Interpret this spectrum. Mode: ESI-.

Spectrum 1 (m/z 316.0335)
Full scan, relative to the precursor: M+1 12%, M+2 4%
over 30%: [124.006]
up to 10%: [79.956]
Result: Formula only (level 4): C8H12FNO11, [M-H]-. It comes off at 7.4 min. Collision energy 35.
Annotated peaks: m/z 124.006 C2H3FNO4-

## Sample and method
Source: Mus musculus
MS platform: Thermo Q Exactive Orbitrap
Study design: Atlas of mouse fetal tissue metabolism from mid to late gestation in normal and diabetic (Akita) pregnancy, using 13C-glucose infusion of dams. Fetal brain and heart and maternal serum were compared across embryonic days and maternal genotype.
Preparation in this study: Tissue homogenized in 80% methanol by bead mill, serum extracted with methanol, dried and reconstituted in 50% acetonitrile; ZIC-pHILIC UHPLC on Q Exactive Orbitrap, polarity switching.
Sample metadata: genotype: wild type dam; time: embryonic day 18; treatment: 13C-glucose infusion of dam for 3 hours; health: normal pregnancy (euglycemic); material: fetal brain
Data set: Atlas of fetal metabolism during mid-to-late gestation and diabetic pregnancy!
